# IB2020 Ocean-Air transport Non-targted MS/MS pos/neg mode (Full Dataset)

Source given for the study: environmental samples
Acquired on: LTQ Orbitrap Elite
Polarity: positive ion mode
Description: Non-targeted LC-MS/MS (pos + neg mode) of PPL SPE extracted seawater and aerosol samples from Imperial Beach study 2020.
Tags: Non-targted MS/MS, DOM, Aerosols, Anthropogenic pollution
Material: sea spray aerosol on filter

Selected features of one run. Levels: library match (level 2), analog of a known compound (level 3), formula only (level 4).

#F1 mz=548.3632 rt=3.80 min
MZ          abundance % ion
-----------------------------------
87.0437     9           C4H7O2+
89.0594     90          C4H9O2+
107.0699    7           C4H11O3+
131.0699    4
133.0857    100         C6H13O3+
177.1119    25          C8H17O4+
Assignment: Likely formula C24H50O12 ([M+NH4]+, ion C24H54NO12+). Likely class: Organooxygen compounds.
Chance of each structure for C24H50O12 [M+NH4]+: 0.13 CCOCCOCCOCCOCCOCCOCCOCCOCCOCCOCCOCCO (in silico); 0.87 not listed

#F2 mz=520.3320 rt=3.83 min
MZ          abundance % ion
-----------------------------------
87.0436     9           C4H7O2+
89.0592     91          C4H9O2+ (*CCOCCO)
107.0698    7
131.0697    4           C6H11O3+
133.0854    100         C6H13O3+ (*CCOCCOCCO)
134.0887    4
177.1115    24          C8H17O4+ (*CCOCCOCCOCCO)
Assignment: [M+NH4]+ of undecaethylene glycol (C22H46O12); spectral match. OCCOCCOCCOCCOCCOCCOCCOCCOCCOCCOCCO. Class: Organic oxygen compounds > Organooxygen compounds.

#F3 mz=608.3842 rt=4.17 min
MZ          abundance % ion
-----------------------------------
87.0436     12          C4H7O2+
89.0592     98          C4H9O2+
107.0698    8
131.0699    6
133.0855    100         C6H13O3+
175.0958    3
177.1116    20          C8H17O4+
Assignment: Tentative: HO-PEG13-OH (C26H54O14, [M+NH4]+), OCCOCCOCCOCCOCCOCCOCCOCCOCCOCCOCCOCCOCCO, or a close isomer.

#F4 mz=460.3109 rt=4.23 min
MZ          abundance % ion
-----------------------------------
59.0489     4
87.0437     9           C4H7O2+
89.0593     93          C4H9O2+
101.0592    3
103.0750    13          C5H11O2+
107.0700    8           C4H11O3+
131.0700    5           C6H11O3+
133.0856    100         C6H13O3+
147.1013    19          C7H15O3+
151.0960    3
177.1118    22          C8H17O4+
191.1272    7           C9H19O4+
239.1481    3
Assignment: Likely formula C20H42O10 ([M+NH4]+, ion C20H46NO10+). Likely class: Organooxygen compounds.
Chance of each structure for C20H42O10 [M+NH4]+: 0.09 CC(O)COC(C)COCCOCCOCCOCCOCCOCCOCCO (in silico); 0.06 CC(CO)OCC(C)OCCOCCOCCOCCOCCOCCOCCO (in silico); 0.85 not listed

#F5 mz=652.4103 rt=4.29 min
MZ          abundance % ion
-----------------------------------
87.0435     14          C4H7O2+
89.0593     100         C4H9O2+
107.0700    10
131.0692    7           C6H11O3+
133.0856    100         C6H13O3+
177.1115    25          C8H17O4+
Assignment: Level 3: C28H58O15 | [M+NH4]+ | HO-PEG14-OH or isomer | OCCOCCOCCOCCOCCOCCOCCOCCOCCOCCOCCOCCOCCOCCO

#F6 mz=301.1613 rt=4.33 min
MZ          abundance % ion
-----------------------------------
163.0724    100         C6H7N6+
165.0879    4
177.0880    12
195.0986    10          C7H11N6O+
207.0985    6           C8H11N6O+ loss of C3H10O3
225.1091    11          C8H13N6O2+ loss of C3H8O2
239.1247    14          C9H15N6O2+ loss of C2H6O2
301.1602    8           C11H21N6O4+ precursor
Assignment: Likely formula C11H20N6O4 ([M+H]+, ion C11H21N6O4+).
Chance of each structure: 0.18 COCNc1nc(N(CO)COC)nc(N(CO)COC)n1 as [M+H-H2O]+; 0.07 COCNc1nc(NC(C)=O)nc(N(COC)COC)n1 as [M+H]+; 0.06 COCN(CO)c1nc(NCO)nc(N(COC)COC)n1 as [M+H-H2O]+; 0.04 COCNc1nc(N(C)COC)nc(N(C=O)COC)n1 as [M+H]+; 0.65 not listed

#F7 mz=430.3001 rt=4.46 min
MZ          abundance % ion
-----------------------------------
59.0487     12          C3H7O+
87.0436     9           C4H7O2+
89.0592     100         C4H9O2+
101.0593    7           C5H9O2+
103.0747    39          C5H11O2+
107.0696    10          C4H11O3+
117.0905    3
129.0903    3
130.0861    3
131.0698    10          C6H11O3+
133.0854    83          C6H13O3+
145.0854    4           C7H13O3+
147.1011    51          C7H15O3+
151.0958    4           C6H15O4+
161.1167    4
177.1115    9           C8H17O4+
191.1273    15          C9H19O4+
205.1434    4           C10H21O4+
Assignment: Likely formula C19H40O9 ([M+NH4]+, ion C19H44NO9+). Likely class: Organooxygen compounds.

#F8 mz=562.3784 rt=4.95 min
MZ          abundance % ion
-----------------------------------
59.0494     6           C3H7O+
87.0436     12          C4H7O2+
89.0592     96          C4H9O2+
101.0591    6           C5H9O2+
103.0748    16          C5H11O2+
107.0696    8           C4H11O3+
117.0906    6           C6H13O2+
129.0907    4
131.0699    6           C6H11O3+
133.0855    100         C6H13O3+
147.1012    22          C7H15O3+
151.0962    3
177.1116    17          C8H17O4+
191.1277    7           C9H19O4+
Assignment: Likely formula C25H52O12 ([M+NH4]+, ion C25H56NO12+). Likely class: Organooxygen compounds.
Chance of each structure for C25H52O12 [M+NH4]+: 0.06 CC(C)OCCOCCOCCOCCOCCOCCOCCOCCOCCOCCOCCO; 0.05 CCOCCOCCOCCOCCOCCOCCOCCOCCOCCOCCOCCOC; 0.04 CC(COCCOCCOCCOCCOCCO)OCC(C)OCC(C)OCCOCCOCCO (in silico); 0.85 not listed

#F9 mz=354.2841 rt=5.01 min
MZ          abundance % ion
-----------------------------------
59.0468     11
59.0498     37          C3H7O+
73.0650     6           C4H9O+
89.0592     10          C4H9O2+
99.0805     4
101.0593    15          C5H9O2+
103.0750    4
107.0853    4           C8H11+
115.0752    5           C6H11O2+
117.0907    100         C6H13O2+
133.0861    6           C6H13O3+
137.0596    5           C8H9O2+
149.0599    4
175.1328    26          C9H19O3+
193.1431    4           C9H21O4+
233.1748    7
248.1081    6
308.0928    4
309.2262    20          C15H33O6+ loss of C2H7N
336.1828    5
336.2172    4
336.2539    6
Assignment: Likely formula C17H36O6 ([M+NH4]+, ion C17H40NO6+). Likely class: Organooxygen compounds.
Chance of each structure for C17H36O6 [M+NH4]+: 0.19 CCOCC(C)OCC(C)OCC(C)OCC(C)OCC(C)O; 0.14 CCOC(C)COC(C)COC(C)COC(C)COC(C)CO; 0.67 not listed

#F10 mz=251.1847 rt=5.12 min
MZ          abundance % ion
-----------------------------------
83.0851     5           C6H11+
89.0592     100         C4H9O2+
101.0956    13          C6H13O+
107.0698    11          C4H11O3+
133.0855    40          C6H13O3+
145.1219    14          C8H17O2+
151.0961    6           C6H15O4+
177.1121    5           C8H17O4+ loss of C4H10O
191.1042    13
195.1223    11          C8H19O5+ loss of C4H8
205.1218    4
233.1162    5
233.1524    6
Assignment: Formula C12H26O5, ion [M+H]+. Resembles Tetraethyleneglycol monobutyl ether (O(CCOCCO)CCOCCOCCCC) but not peak for peak; possibly an isomer.

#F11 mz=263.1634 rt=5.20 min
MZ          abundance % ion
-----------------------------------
147.0801    5           C10H11O+
161.1321    4           C12H17+
203.1426    6           C14H19O+ loss of C2H4O2
217.1582    27          C15H21O+ loss of CH2O2
221.1531    5           C14H21O2+ loss of C2H2O
245.1209    2
245.1530    48          C16H21O2+ loss of H2O
263.1634    100         C16H23O3+ precursor
Assignment: The ion is C16H23O3+.

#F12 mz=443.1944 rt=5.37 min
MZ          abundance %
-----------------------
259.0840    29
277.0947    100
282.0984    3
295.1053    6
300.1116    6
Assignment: No confident match or formula.

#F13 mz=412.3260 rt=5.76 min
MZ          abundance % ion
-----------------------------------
57.0337     4           C3H5O+
59.0494     52          C3H7O+
89.0591     4
99.0796     4           C6H11O+
101.0593    4
101.0952    4           C6H13O+
115.0744    5           C6H11O2+
117.0906    100         C6H13O2+
135.1007    4           C6H15O3+
175.1323    28          C9H19O3+
193.1423    4
233.1740    9
251.1836    5           C12H27O5+
367.2675    8           C18H39O7+ loss of C2H7N
Assignment: Likely formula C20H42O7 ([M+NH4]+, ion C20H46NO7+). Likely class: Organooxygen compounds.
Chance of each structure for C20H42O7 [M+NH4]+: 0.24 CCOC(C)COC(C)COC(C)COC(C)COC(C)COC(C)CO; 0.20 CCOCC(C)OCC(C)OCC(C)OCC(C)OCC(C)OCC(C)O; 0.56 not listed

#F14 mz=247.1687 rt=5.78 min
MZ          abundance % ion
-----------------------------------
121.1008    1           C9H13+
133.1010    1           C10H13+
135.0801    2           C9H11O+
147.0802    2           C10H11O+
173.0958    1           C12H13O+ loss of C4H10O
173.1321    2           C13H17+ loss of C3H6O2
174.1399    2           C13H18+•
177.1635    1           C13H21+ loss of C3H2O2
187.0755    1
187.1113    2           C13H15O+ loss of C3H8O
187.1476    2           C14H19+ loss of C2H4O2
189.1270    13          C13H17O+ loss of C3H6O
191.1064    2           C12H15O2+ loss of C4H8
201.1268    2           C14H17O+ loss of C2H6O
201.1634    1           C15H21+ loss of CH2O2
203.1428    2           C14H19O+ loss of C2H4O
205.1218    2           C13H17O2+ loss of C3H6
205.1582    3           C14H21O+ loss of C2H2O
229.0867    1
229.1244    3
229.1582    15          C16H21O+ loss of H2O
247.1685    100         C16H23O2+ precursor
Assignment: The ion is C16H23O2+.

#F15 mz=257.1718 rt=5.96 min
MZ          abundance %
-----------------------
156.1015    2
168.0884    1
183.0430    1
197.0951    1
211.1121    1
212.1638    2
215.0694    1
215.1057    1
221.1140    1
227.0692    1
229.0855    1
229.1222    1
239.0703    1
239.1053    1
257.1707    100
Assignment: No confident match or formula.

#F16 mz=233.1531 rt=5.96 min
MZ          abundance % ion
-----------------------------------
109.0645    2           C7H9O+
119.0853    3           C9H11+
135.0803    3           C9H11O+ loss of C6H10O
145.1009    2           C11H13+ loss of C4H8O2
159.0803    3           C11H11O+ loss of C4H10O
159.1165    3           C12H15+ loss of C3H6O2
171.1164    5           C13H15+ loss of C2H6O2
173.0956    4           C12H13O+ loss of C3H8O
173.1319    19          C13H17+ loss of C2H4O2
175.1112    4           C12H15O+ loss of C3H6O
177.0903    3           C11H13O2+ loss of C4H8
187.1112    3           C13H15O+ loss of C2H6O
187.1477    4           C14H19+ loss of CH2O2
191.0697    2
191.1063    4           C12H15O2+ loss of C3H6
191.1424    3           C13H19O+ loss of C2H2O
197.1319    5           C15H17+ loss of 2 H2O
205.1211    3           C13H17O2+ loss of C2H4
215.0690    3
215.1054    7
215.1425    11          C15H19O+ loss of H2O
233.1518    100         C15H21O2+ precursor
Assignment: The ion is C15H21O2+.

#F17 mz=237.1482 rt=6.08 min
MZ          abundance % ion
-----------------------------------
81.0695     5           C6H9+
95.0852     4           C7H11+
101.0229    7           C4H5O3+
109.1008    7           C8H13+
111.0437    20          C6H7O2+
119.0850    4           C9H11+
121.1008    18          C9H13+
137.1321    6           C10H17+
159.1164    12          C12H15+ loss of C2H6O3
161.0957    4           C11H13O+ loss of C3H8O2
163.0749    6           C10H11O2+ loss of C4H10O
167.1061    5           C10H15O2+ loss of C4H6O
173.1322    5           C13H17+ loss of CH2O2 + H2O
177.0907    6           C11H13O2+ loss of C3H8O
177.1269    14          C12H17O+ loss of C2H4O2
179.1062    11          C11H15O2+ loss of C3H6O
181.0851    4           C10H13O3+ loss of C4H8
183.1166    4           C14H15+ loss of 3 H2O
191.1424    11          C13H19O+ loss of CH2O2
201.1269    12          C14H17O+ loss of 2 H2O
219.1373    54          C14H19O2+ loss of H2O
237.1476    100         C14H21O3+ precursor
Assignment: Likely formula C14H20O3 ([M+H]+, ion C14H21O3+).

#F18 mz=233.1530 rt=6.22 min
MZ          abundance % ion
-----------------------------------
105.0693    2           C8H9+
119.0851    8           C9H11+
131.0851    2           C10H11+
133.1007    3           C10H13+
145.1005    2           C11H13+ loss of C4H8O2
159.1165    2           C12H15+ loss of C3H6O2
163.1112    2           C11H15O+ loss of C4H6O
171.1164    6           C13H15+ loss of C2H6O2
173.0958    3           C12H13O+ loss of C3H8O
173.1320    27          C13H17+ loss of C2H4O2
175.1112    11          C12H15O+ loss of C3H6O
177.0905    3           C11H13O2+ loss of C4H8
187.1116    2           C13H15O+ loss of C2H6O
187.1478    5           C14H19+ loss of CH2O2
191.1062    4           C12H15O2+ loss of C3H6
191.1424    3           C13H19O+ loss of C2H2O
197.1320    6           C15H17+ loss of 2 H2O
205.1210    2           C13H17O2+ loss of C2H4
215.0701    2
215.1058    2
215.1424    11          C15H19O+ loss of H2O
233.1523    100         C15H21O2+ precursor
Assignment: The ion is C15H21O2+.

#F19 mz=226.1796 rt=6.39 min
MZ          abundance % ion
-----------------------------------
81.0695     6           C6H9+
83.0851     5           C6H11+
93.0695     2           C7H9+
95.0851     6           C7H11+
97.1008     5           C7H13+
100.0753    2           C5H10NO+
107.0851    4           C8H11+
111.0801    3           C7H11O+
114.0909    3           C6H12NO+
121.1008    4           C9H13+
124.1118    3           C8H14N+
128.1067    2           C7H14NO+ loss of C6H10O
138.1273    2           C9H16N+ loss of C4H8O2
163.1478    25          C12H19+ loss of CH5NO2
173.1321    6           C13H17+ loss of 2 H2O + NH3
180.1743    41          C12H22N+ loss of CH2O2
181.1583    12          C12H21O+ loss of CH3NO
190.1586    3           C13H20N+ loss of 2 H2O
198.1848    15          C12H24NO+ loss of CO
208.1690    10          C13H22NO+ loss of H2O
209.1531    2           C13H21O2+ loss of NH3
226.1795    100         C13H24NO2+ precursor
Assignment: The ion is C13H24NO2+.

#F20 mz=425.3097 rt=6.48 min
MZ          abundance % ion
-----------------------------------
57.0332     6           C3H5O+
59.0488     100         C3H7O+
99.0802     5           C6H11O+
101.0957    4
115.0750    9           C6H11O2+
117.0906    92          C6H13O2+
118.0938    4
175.1325    15          C9H19O3+
Assignment: Putatively PPG (7) (C21H44O8, [M+H]+): CC(O)COC(C)COC(C)COC(C)COC(C)COC(C)COC(C)CO. (Organooxygen compounds)

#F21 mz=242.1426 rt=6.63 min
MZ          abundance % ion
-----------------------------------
186.0804    81          C6H12N5S+ (*Nc1nc(NCC)nc(SC)n1)
242.1427    100         C10H20N5S+ precursor
Assignment: [M+H]+ of C10H19N5S: Terbutryn, CCNc1nc(NC(C)(C)C)nc(SC)n1. Likely class: Triazines.
Chance of each structure for C10H19N5S [M+H]+: 0.94 Terbutryn, CCNc1nc(NC(C)(C)C)nc(SC)n1; 0.06 not listed

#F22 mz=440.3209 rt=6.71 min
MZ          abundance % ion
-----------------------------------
59.0467     8
59.0497     36          C3H7O+
81.0696     12          C6H9+
89.0594     11          C4H9O2+
97.0644     12          C6H9O+
99.0801     3
115.0750    100         C6H11O2+
117.0907    55          C6H13O2+
123.1164    13          C9H15+
133.0856    8           C6H13O3+
173.1165    5           C9H17O3+
175.1325    15          C9H19O3+
233.1738    4           C12H25O4+
Assignment: Likely formula C21H42O8 ([M+NH4]+, ion C21H46NO8+). Likely class: Organooxygen compounds.
Chance of each structure for C21H42O8 [M+NH4]+: 0.13 CC(O)COC(C)COC(C)COC(C)COC(C)COC(C)COCC1CO1 (in silico); 0.87 not listed

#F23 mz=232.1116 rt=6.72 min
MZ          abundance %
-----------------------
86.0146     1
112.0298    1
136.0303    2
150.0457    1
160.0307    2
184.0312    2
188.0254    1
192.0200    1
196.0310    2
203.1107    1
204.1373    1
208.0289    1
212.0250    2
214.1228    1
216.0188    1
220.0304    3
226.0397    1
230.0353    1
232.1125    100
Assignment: Not annotated.

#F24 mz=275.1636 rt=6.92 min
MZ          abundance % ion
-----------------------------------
83.0490     2           C5H7O+
105.0694    2           C8H9+
123.0437    5           C7H7O2+
137.0594    2           C8H9O2+
147.1163    3           C11H15+
151.0389    2           C8H7O3+
201.0904    2           C13H13O2+ loss of C4H10O
215.0696    2
215.1054    3           C14H15O2+ loss of C3H8O
215.1423    2           C15H19O+ loss of C2H4O2
217.1216    2           C14H17O2+ loss of C3H6O
229.1217    2           C15H17O2+ loss of C2H6O
229.1576    4           C16H21O+ loss of CH2O2
233.1167    2           C14H17O3+ loss of C3H6
243.0639    2
243.0995    3
247.0749    2
247.0958    2
257.1156    5
257.1531    7           C17H21O2+ loss of H2O
257.1902    2
275.1626    100         C17H23O3+ precursor
Assignment: The ion is C17H23O3+.
Chance of each structure for C17H22O3 [M+H]+: 0.37 Podocarpic acid, CC1(C(=O)O)CCCC2(C)c3cc(O)ccc3CCC12; 0.06 Cc1cc(O)c2c(c1)OC1(C)CCC3C1C2OC3(C)C; 0.57 not listed

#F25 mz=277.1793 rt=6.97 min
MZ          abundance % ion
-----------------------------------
97.0643     2           C6H9O+
109.0644    5
111.0801    2           C7H11O+
121.0643    2           C8H9O+
121.1009    5           C9H13+
123.0801    12          C8H11O+
131.0851    1           C10H11+
135.1166    1           C10H15+
139.1115    2           C9H15O+
149.0958    3           C10H13O+
167.1063    3
173.1321    2           C13H17+
213.1634    11          C16H21+ loss of CH2O2 + H2O
231.1399    2
231.1739    43          C16H23O+ loss of CH2O2
259.1316    2
259.1687    5           C17H23O2+ loss of H2O
277.1803    100         C17H25O3+ precursor
Assignment: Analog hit: Steviol | C=C1CC23CCC4C(C)(C(=O)O)CCCC4(C)C2CCC1(O)C3 | [M+H]+ | delta -42.0470 | -C3H6. Likely C17H24O3, observed as [M+H]+. The scaffold is a hypothesis.
